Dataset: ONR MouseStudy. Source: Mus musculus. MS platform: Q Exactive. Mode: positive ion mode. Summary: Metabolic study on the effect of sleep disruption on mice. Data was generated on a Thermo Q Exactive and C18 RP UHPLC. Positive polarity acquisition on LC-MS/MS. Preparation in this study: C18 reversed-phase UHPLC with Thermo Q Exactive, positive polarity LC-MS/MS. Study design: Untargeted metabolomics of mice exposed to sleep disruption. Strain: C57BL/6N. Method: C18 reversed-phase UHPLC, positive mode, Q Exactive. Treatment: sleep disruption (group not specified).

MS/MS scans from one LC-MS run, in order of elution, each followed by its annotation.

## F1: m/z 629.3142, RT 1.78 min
70.0655:999[C4H8N+] 71.0690:49 72.0811:247[C4H10N+] 84.0445:49[C4H6NO+] 84.0808:67[C5H10N+] 86.0966:103[C5H12N+] 116.0706:107[C5H10NO2+] 129.1025:116[C6H13N2O+] 138.0551:50[C7H8NO2+] 169.1337:861[C9H17N2O+] 170.1367:63 189.1235:52[C8H17N2O3+] 197.1286:590[C10H17N2O2+] 198.1321:47 217.0819:161 245.0757:209 296.1960:154[C15H26N3O3+] 342.1299:182 385.2452:175 441.1974:153[C19H29N4O8+ (C8H16N2O3 lost)]
Annotation?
Ion C27H45N6O11+, likely [M+H]+ of C27H44N6O11; structure open. Likely class: Polypeptides. Confidence 0.98.
Ranked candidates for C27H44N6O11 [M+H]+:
  CC(NC(=O)C(NC(=O)C(NC(=O)C1CCCN1C(=O)C(CCC(=O)O)NC(=O)C(N)CC(=O)O)C(C)C)C(C)C)C(=O)O (in silico) (13%)
  none of these (87%)

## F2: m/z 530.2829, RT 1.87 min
70.0655:999[C4H8N+] 72.0812:244[C4H10N+] 84.0445:81[C4H6NO+] 84.0807:171[C5H10N+] 86.0966:267[C5H12N+] 110.0713:107[C5H8N3+] 116.0703:142[C5H10NO2+] 129.1026:102[C6H13N2O+] 130.0865:43[C6H12NO2+] 169.1337:638[C9H17N2O+] 170.1368:42 197.1283:342[C10H17N2O2+] 217.1555:72[C10H21N2O3+] 314.2068:348[C15H28N3O4+]
What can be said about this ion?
Ion C23H40N5O9+, likely [M+H]+ of C23H39N5O9; structure open. Likely class: Polypeptides. Confidence 0.95.

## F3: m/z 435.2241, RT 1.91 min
70.0655:927[C4H8N+] 71.0689:44 72.0810:59[C4H10N+] 84.0809:96[C5H10N+] 86.0965:108[C5H12N+] 116.0707:56[C5H10NO2+] 136.0757:160[C8H10NO+] 193.0973:111[C10H13N2O2+] 215.1393:999[C10H19N2O3+] 216.1430:106
Identity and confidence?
Ion C21H31N4O6+, likely [M+H]+ of C21H30N4O6; structure open. Likely class: Polypeptides. Confidence 0.99.
Ranked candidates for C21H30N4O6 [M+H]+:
  CC(C)C(NC(=O)C1CCCN1C(=O)C(Cc1ccc(O)cc1)NC(=O)CN)C(=O)O (in silico) (21%)
  none of these (79%)

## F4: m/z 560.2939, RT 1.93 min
70.0656:289[C4H8N+] 72.0811:207[C4H10N+] 84.0445:304[C4H6NO+] 84.0808:128[C5H10N+] 86.0966:999[C5H12N+] 101.0711:92[C4H9N2O+] 102.0551:166[C4H8NO2+] 110.0714:58[C5H8N3+] 116.0707:82[C5H10NO2+] 129.1021:65[C6H13N2O+] 130.0498:77[C5H8NO3+] 141.0658:83[C6H9N2O2+] 148.0604:370[C5H10NO4+] 159.0761:142[C6H11N2O3+] 187.0719:198[C7H11N2O4+] 199.1806:389[C11H23N2O+] 227.1757:182[C12H23N2O2+] 259.0924:70[C10H15N2O6+] 295.1032:59 334.1234:117[C12H20N3O8+] 413.2395:55 560.2968:44[precursor]
Best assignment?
Ion C24H42N5O10+, likely [M+H]+ of C24H41N5O10; structure open. Likely class: Polypeptides. Confidence 0.98.

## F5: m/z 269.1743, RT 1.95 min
69.0702:101 81.0700:228[C6H9+ (C9H16O4 lost)] 93.0699:208[C7H9+ (C8H16O4 lost)] 95.0855:217[C7H11+ (C8H14O4 lost)] 105.0698:113[C8H9+ (C7H16O4 lost)] 107.0855:237[C8H11+ (C7H14O4 lost)] 109.1012:188[C8H13+ (C7H12O4 lost)] 119.0854:118[C9H11+ (C6H14O4 lost)] 121.1011:104[C9H13+ (C6H12O4 lost)] 133.1011:249[C10H13+ (C5H12O4 lost)] 135.0803:301[C9H11O+ (C6H14O3 lost)] 145.1012:107[C11H13+ (C4H12O4 lost)] 147.1167:151[C11H15+ (C4H10O4 lost)] 149.0961:94 151.1117:260 159.1168:98[C12H15+ (C3H10O4 lost)] 163.1482:127 173.1325:243[C13H17+ (C2H8O4 lost)] 175.1117:173[C12H15O+ (C3H10O3 lost)] 179.1066:327 187.1480:181[C14H19+ (CH6O4 lost)] 191.1429:282[C13H19O+ (C2H6O3 lost)] 193.1221:257[C12H17O2+ (C3H8O2 lost)] 205.1586:167[C14H21O+ (CH2O2 + H2O lost)] 215.1431:227[C15H19O+ (3 H2O lost)] 233.1535:591[C15H21O2+ (2 H2O lost)] 251.1639:349[C15H23O3+ (H2O lost)] 269.1743:999[precursor]
Which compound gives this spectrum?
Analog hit: alprostadil | CCCCCC(O)C=CC1C(O)CC(=O)C1CCCCCCC(=O)O | [M+H-H2O]+ | delta -68.0626 | -C5H8. Ion formula C15H25O4+. The scaffold is a hypothesis.

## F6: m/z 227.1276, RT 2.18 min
119.0855:69[C9H11+ (C3H8O4 lost)] 121.1012:999[C9H13+ (C3H6O4 lost)] 122.1045:119 131.0855:52[C10H11+ (C2H8O4 lost)] 135.1165:52[C10H15+ (C2H4O4 lost)] 145.1010:44[C11H13+ (CH6O4 lost)] 149.0962:72[C10H13O+ (C2H6O3 lost)] 163.1118:250[C11H15O+ (CH2O2 + H2O lost)] 181.1221:130[C11H17O2+ (CH2O2 lost)] 186.0437:42 191.1065:233[C12H15O2+ (2 H2O lost)] 195.0491:47 209.1172:78[C12H17O3+ (H2O lost)] 227.1277:115[precursor]
What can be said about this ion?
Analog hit: 2-Methyl-3-methoxy-4-phenylbutyric acid | COC(Cc1ccccc1)C(C)C(=O)O | [M+H]+ | delta +18.0106 | +H2O. That gives C12H19O4+. Probably water added: a hydrated form, or a less dehydrated ion of the same compound; the site is not known. The formula is firmer than the structure.

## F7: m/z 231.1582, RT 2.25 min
67.0545:49[C5H7+ (C7H16O4 lost)] 72.0811:131 79.0545:77[C6H7+ (C6H16O4 lost)] 81.0702:51[C6H9+ (C6H14O4 lost)] 83.0856:69[C6H11+ (C6H12O4 lost)] 86.0965:76 93.0699:87[C7H9+ (C5H14O4 lost)] 107.0854:70[C8H11+ (C4H12O4 lost)] 121.1012:94[C9H13+ (C3H10O4 lost)] 125.0596:47[C7H9O2+ (C5H14O2 lost)] 133.1012:175[C10H13+ (C2H10O4 lost)] 134.1046:115 135.1168:999[C10H15+ (C2H8O4 lost)] 136.1202:136 139.0751:44 149.0960:43[C10H13O+ (C2H10O3 lost)] 149.1328:73[C11H17+ (CH6O4 lost)] 152.1152:75 175.0969:54[C8H15O4+ (C4H8 lost)] 177.1274:139[C12H17O+ (3 H2O lost)] 184.1691:71 186.0915:42 194.1263:66 195.1381:121[C12H19O2+ (2 H2O lost)]
What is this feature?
Ion C12H23O4+, likely [M+H]+ of C12H22O4; structure open. Confidence 0.99.

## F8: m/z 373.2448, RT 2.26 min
70.0655:72[C4H8N+] 72.0811:63[C4H10N+] 84.0809:76[C5H10N+] 86.0965:999[C5H12N+] 87.1000:42 129.1023:52[C6H13N2O+] 132.1019:158[C6H14NO2+] 143.1180:205[C7H15N2O+] 157.1336:889[C8H17N2O+] 158.1372:81 185.1284:308[C9H17N2O2+ (C8H16N2O3 lost)] 189.1233:249[C8H17N2O3+ (C9H16N2O2 lost)] 195.0285:42[C9H7O5+ (C8H26N4 lost)] 197.1287:67[C10H17N2O2+ (C7H16N2O3 lost)] 215.1393:67[C10H19N2O3+ (C7H14N2O2 lost)] 242.1500:50[C11H20N3O3+ (C6H13NO2 lost)]
Identity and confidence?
Ion C17H33N4O5+, likely [M+H]+ of C17H32N4O5; structure open. Likely class: Polypeptides. Confidence 0.98.

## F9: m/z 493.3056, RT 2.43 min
70.0655:315[C4H8N+] 72.0811:667[C4H10N+] 84.0446:58[C4H6NO+] 84.0809:142[C5H10N+] 86.0966:999[C5H12N+] 87.0999:48 110.0713:57[C5H8N3+] 116.0707:53[C5H10NO2+] 120.0808:114[C8H10N+] 129.1019:69[C6H13N2O+] 136.0759:91[C8H10NO+] 171.1493:499[C9H19N2O+] 172.1531:48 182.0812:172[C9H12NO3+] 185.1643:50[C10H21N2O+] 199.1443:515[C10H19N2O2+] 200.1488:71 295.1649:347[C15H23N2O4+ (C10H18N2O2 lost)] 296.1675:62 312.2286:49[C16H30N3O3+ (C9H11NO3 lost)]
What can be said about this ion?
Ion C25H41N4O6+, likely [M+H]+ of C25H40N4O6; structure open. Likely class: Polypeptides. Confidence 0.99.
Ranked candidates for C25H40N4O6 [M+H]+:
  CCC(C)C(NC(=O)C(NC(=O)C(N)C(C)C)C(C)C)C(=O)NC(Cc1ccc(O)cc1)C(=O)O (in silico) (13%)
  CC(C)CC(NC(=O)C(NC(=O)C(N)C(C)C)C(C)C)C(=O)NC(Cc1ccc(O)cc1)C(=O)O (in silico) (4%)
  none of these (83%)

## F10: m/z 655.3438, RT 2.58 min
70.0655:198[C4H8N+] 72.0812:99[C4H10N+] 84.0445:75[C4H6NO+] 84.0809:92[C5H10N+] 86.0966:184[C5H12N+] 110.0709:52[C5H8N3+] 116.0706:75[C5H10NO2+] 120.0808:85[C8H10N+] 129.1022:96[C6H13N2O+] 136.0760:30[C8H10NO+] 138.0525:26[C5H9NNaO2+] 156.0770:23[C6H10N3O2+] 237.1217:63[C10H18N2NaO3+] 261.0859:27 336.1895:93 358.1384:288 359.1376:37 411.2010:226 412.2032:30 435.2564:27 457.2069:532 458.2094:131 510.2694:156 511.2719:35 538.2703:25 556.2760:467 557.2786:170 655.3431:999[precursor]
Which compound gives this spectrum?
Ion C31H48N6NaO8+, likely [M+Na]+ of C31H48N6O8; structure open. Likely class: Polypeptides. Confidence 0.92.

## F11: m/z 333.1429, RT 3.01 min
55.0185:45[C3H3O+] 84.0810:44[C5H10N+] 95.0855:41[C7H11+] 107.0493:96[C7H7O+] 107.0858:51[C8H11+] 131.0851:44[C10H11+] 140.1436:41 149.0599:193[C9H9O2+ (C8H12N2O3 lost)] 209.1052:76 210.1115:66[C11H16NO3+ (C6H5NO2 lost)] 213.1019:52[C13H13N2O+ (C4H8O4 lost)] 226.0738:176[C13H10N2O2+•] 229.0974:235[C13H13N2O2+ (C4H8O3 lost)] 240.0893:79 241.0973:863[C14H13N2O2+ (C3H8O3 lost)] 242.1007:162 251.1787:40 255.1128:158[C15H15N2O2+ (C2H6O3 lost)] 279.1008:40 283.1074:999[C16H15N2O3+ (CH6O2 lost)] 284.1105:204 297.1127:44 301.1180:315[C16H17N2O4+ (CH4O lost)] 302.1204:62 315.1234:41 315.1984:42
Best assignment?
Ion C17H21N2O5+, likely [M+H]+ of C17H20N2O5; structure open. Confidence 0.93.

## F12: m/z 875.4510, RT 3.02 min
70.0654:200[C4H8N+] 72.0811:999[C4H10N+] 86.0966:204[C5H12N+] 120.0809:351[C8H10N+] 185.0561:50 187.1077:351[C8H15N2O3+] 203.0663:53[C7H11N2O5+] 219.1500:201[C13H19N2O+] 231.0617:223 247.1443:163[C14H19N2O2+] 285.1075:46[C12H17N2O6+] 300.1912:81[C14H26N3O4+] 302.1344:95 330.1292:467 331.1327:48 362.1717:50 477.1976:165 576.2658:162 577.2719:49
Annotation?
Ion C41H63N8O13+, likely [M+H]+ of C41H62N8O13; structure open. Likely class: Polypeptides. Confidence 0.94.

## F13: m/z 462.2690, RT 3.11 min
81.0701:125 93.0699:84 95.0856:98 105.0698:85[C8H9+] 107.0856:138[C8H11+] 119.0856:93[C9H11+] 121.1012:93[C9H13+] 126.0220:999[C2H8NO3S+] 133.1012:89[C10H13+] 145.1012:119[C11H13+] 147.1170:92[C11H15+] 157.1014:126[C12H13+] 159.1170:212[C12H15+] 183.1170:86[C14H15+] 185.1323:142[C14H17+] 199.1482:190[C15H19+] 208.0641:246[C7H14NO4S+] 209.1327:341[C16H17+] 211.1479:109[C16H19+] 213.1639:151[C16H21+] 227.1436:274[C16H19O+] 227.1790:152[C17H23+] 241.1949:113[C18H25+] 319.2419:419[C24H31+ (C2H9NO4S lost)] 320.2450:109 337.2523:686[C24H33O+ (C2H7NO3S lost)] 338.2560:198 462.2676:718[precursor]
What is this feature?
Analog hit: Taurodeoxycholic acid | CC(CCC(=O)NCCS(=O)(=O)O)C1CCC2C3CCC4CC(O)CCC4(C)C3CC(O)C12C | [M+H-2H2O]+ | delta -2.0157 | -H2. Ion formula C26H40NO4S+. The formula is firmer than the structure.

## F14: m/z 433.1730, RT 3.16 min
67.0547:17[C5H7+] 69.0702:35[C5H9+] 70.0654:21[C4H8N+] 72.0809:32[C4H10N+] 81.0700:46[C6H9+] 86.0965:61[C5H12N+] 93.0698:16[C7H9+] 95.0856:32[C7H11+] 99.0805:30[C6H11O+] 107.0856:38[C8H11+] 109.1012:51[C8H13+] 119.0855:19[C9H11+] 120.0806:17[C8H10N+] 121.1011:24[C9H13+] 123.1169:25[C9H15+] 124.0393:129[C6H6NO2+] 125.0961:20[C8H13O+] 132.1017:16[C6H14NO2+] 133.1013:22[C10H13+] 135.0807:16[C9H11O+] 139.1116:23[C9H15O+] 145.1013:22[C11H13+] 147.1166:20[C11H15+] 151.1120:16[C10H15O+] 159.1170:18[C12H15+] 335.2212:44 353.2313:27 433.1732:999[precursor]
Which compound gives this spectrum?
Ion C23H26N2NaO5+, likely [M+Na]+ of C23H26N2O5; structure open. Another ion of the same compound would help confirm this. Confidence 0.90.

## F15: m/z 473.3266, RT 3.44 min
81.0701:663[C6H9+] 93.0700:489[C7H9+] 95.0856:968[C7H11+] 105.0700:572[C8H9+] 107.0856:851[C8H11+] 109.1013:522[C8H13+] 110.0715:393 119.0856:900[C9H11+] 121.1012:704[C9H13+] 131.0855:450[C10H11+] 133.1012:922[C10H13+] 135.1169:485[C10H15+] 145.1013:690[C11H13+] 147.1168:701[C11H15+] 157.1014:449[C12H13+] 159.1170:868[C12H15+] 161.1326:999[C12H17+] 171.1170:388[C13H15+] 173.1327:952[C13H17+] 175.1484:759[C13H19+] 185.1329:455[C14H17+] 187.1484:624[C14H19+] 191.1431:378[C13H19O+] 199.1484:491[C15H19+] 217.1589:445[C15H21O+] 437.3045:367[C29H41O3+ (2 H2O lost)] 455.3171:488[C29H43O4+ (H2O lost)] 473.3260:535[precursor]
What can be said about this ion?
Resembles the [M+H]+ spectrum of ilexgeninA (CC1CCC2(C(=O)O)CCC3(C)C(=CCC4C5(C)CCC(O)C(C)(C(=O)O)C5CCC43C)C2C1(C)O, m/z 503.3367); the precursor differs by -CH2O. So [M+H]+ of C29H44O5. The link is tentative.

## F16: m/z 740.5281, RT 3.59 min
70.0655:66[C4H8N+] 72.0811:419[C4H10N+] 86.0966:573[C5H12N+] 120.0807:40[C8H10N+] 157.1337:437[C8H17N2O+] 185.1286:999[C9H17N2O2+] 185.1646:290[C10H21N2O+] 186.1324:70 199.1805:92[C11H23N2O+] 213.1599:337[C11H21N2O2+] 227.1754:165[C12H23N2O2+] 231.1708:65[C11H23N2O3+] 239.1755:121[C13H23N2O2+] 253.1918:54[C14H25N2O2+] 284.1965:877[C14H26N3O3+] 285.1999:141 298.2126:104[C15H28N3O3+] 326.2438:141[C17H32N3O3+] 369.2872:100[C19H37N4O3+] 397.2813:509 398.2846:93 482.3713:54 496.3476:97 510.3659:170[C26H48N5O5+] 511.3667:46
Annotation?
Ion C37H70N7O8+, likely [M+H]+ of C37H69N7O8; structure open. Likely class: Carboxylic acids and derivatives. Confidence 0.99.

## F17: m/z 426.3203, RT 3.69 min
84.0810:77 145.1013:51[C11H13+] 147.1169:49[C11H15+] 159.1170:72[C12H15+] 199.1483:49[C15H19+] 213.1640:83[C16H21+] 227.1793:42[C17H23+ (C7H21NO5 lost)] 245.1536:66 319.2418:52 337.2530:74[C24H33O+ (H11NO4 lost)] 355.2636:999[C24H35O2+ (H9NO3 lost)] 356.2669:288 373.2741:297[C24H37O3+ (2 H2O + NH3 lost)] 374.2774:93
What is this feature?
Composition C24H44NO5+; not identified further. Likely class: Steroids and steroid derivatives. Confidence 1.00.

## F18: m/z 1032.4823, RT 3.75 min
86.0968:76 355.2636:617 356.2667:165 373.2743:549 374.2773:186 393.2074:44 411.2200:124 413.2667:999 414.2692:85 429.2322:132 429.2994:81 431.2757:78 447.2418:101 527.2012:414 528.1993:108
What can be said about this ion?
No confident match or formula.

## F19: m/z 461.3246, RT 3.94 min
81.0699:612[C6H9+] 93.0699:384[C7H9+] 95.0854:876[C7H11+] 107.0853:791[C8H11+] 109.1013:600[C8H13+] 119.0854:735[C9H11+] 121.1011:609[C9H13+] 131.0855:375[C10H11+] 133.0647:446 133.1011:517[C10H13+] 135.1169:406[C10H15+] 145.1013:610[C11H13+] 147.1165:682[C11H15+] 149.0966:472[C10H13O+] 149.1326:415[C11H17+] 157.1013:512[C12H13+] 159.1169:999[C12H15+] 161.1330:811[C12H17+] 163.1480:379 173.1320:667[C13H17+] 177.1271:522[C12H17O+] 185.1320:420[C14H17+] 187.1480:543[C14H19+] 199.1481:477[C15H19+] 247.1688:374 413.3048:603 425.3047:420 443.3184:637
What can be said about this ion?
Level 3: related to the [M+H-H2O]+ ion of alisol A 24-acetate, CC(=O)OC(C(O)CC(C)C1=C2CC(O)C3C4(C)CCC(=O)C(C)(C)C4CCC3(C)C2(C)CC1)C(C)(C)O, with -C4H6 (-54.0470 Da). That gives C28H45O5+. The link is tentative.

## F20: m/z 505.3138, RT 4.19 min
81.0701:460[C6H9+] 93.0699:486[C7H9+] 95.0856:993[C7H11+] 107.0856:634[C8H11+] 109.1012:665[C8H13+] 119.0854:703[C9H11+] 121.1011:796[C9H13+] 133.1012:999[C10H13+] 135.1165:371[C10H15+] 145.1012:540[C11H13+] 147.1168:718[C11H15+] 159.1171:730[C12H15+] 161.1325:636[C12H17+] 173.1323:876[C13H17+] 175.1482:939[C13H19+] 177.1274:455[C12H17O+] 185.1325:525[C14H17+] 187.1477:505[C14H19+] 189.1274:442[C13H17O+] 189.1637:442[C14H21+] 199.1484:379[C15H19+] 203.1431:631[C14H19O+] 221.1539:581[C14H21O2+] 233.1531:348 355.2645:409 423.2884:437[C28H39O3+ (CH6O4 lost)] 441.2969:350 487.3045:377[C29H43O6+ (H2O lost)]
Identity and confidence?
Level 3: related to the [M+H]+ ion of ilexgeninA, CC1CCC2(C(=O)O)CCC3(C)C(=CCC4C5(C)CCC(O)C(C)(C(=O)O)C5CCC43C)C2C1(C)O, with +O -CH2 (+1.9793 Da). That gives C29H44O7 ([M+H]+). The scaffold is a hypothesis.

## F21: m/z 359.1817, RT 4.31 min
62.0604:23 67.0546:35[C5H7+] 81.0700:71[C6H9+] 82.0734:22 83.0856:21[C6H11+] 93.0699:42[C7H9+] 95.0854:68[C7H11+] 105.0696:25[C8H9+] 107.0856:51[C8H11+] 109.1011:57[C8H13+] 119.0856:24[C9H11+] 121.1014:45[C9H13+] 131.0857:13[C10H11+] 133.1009:36[C10H13+] 135.1165:42[C10H15+] 136.1201:25 147.1165:49[C11H15+] 149.1325:32[C11H17+] 150.1359:13 161.1325:29[C12H17+ (C7H11NaO5 lost)] 162.1360:32 173.1320:18[C13H17+ (C6H11NaO5 lost)] 190.1662:12 216.1832:13 275.2005:26[C18H27O2+ (CHNaO3 lost)] 341.1726:127[C19H26NaO4+ (H2O lost)] 342.1759:26 359.1830:999[precursor]
What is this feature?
Ion C19H28NaO5+, likely [M+Na]+ of C19H28O5; structure open. Confidence 0.92.

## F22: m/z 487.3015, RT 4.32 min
95.0855:943[C7H11+] 105.0697:431[C8H9+] 107.0854:650[C8H11+] 119.0855:711[C9H11+] 121.0648:955[C8H9O+] 121.1011:603[C9H13+] 133.1012:536[C10H13+] 145.1011:717[C11H13+] 147.1167:595[C11H15+] 157.1012:511[C12H13+] 159.1169:999[C12H15+] 161.0962:785[C11H13O+] 161.1324:637[C12H17+] 163.1481:696[C12H19+] 171.1168:441[C13H15+] 173.1325:919[C13H17+] 175.1483:464[C13H19+] 183.1168:445[C14H15+] 185.1324:598[C14H17+] 187.1481:432[C14H19+] 189.1273:604[C13H17O+] 191.1431:627[C13H19O+] 203.1428:425[C14H19O+] 215.1432:504[C15H19O+] 219.1380:481[C14H19O2+] 423.2884:458[C28H39O3+ (CH2O2 + H2O lost)] 451.2820:484[C29H39O4+ (2 H2O lost)] 469.2939:558[C29H41O5+ (H2O lost)]
Identity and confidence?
Composition C29H43O6+; not identified further. Confidence 0.99.
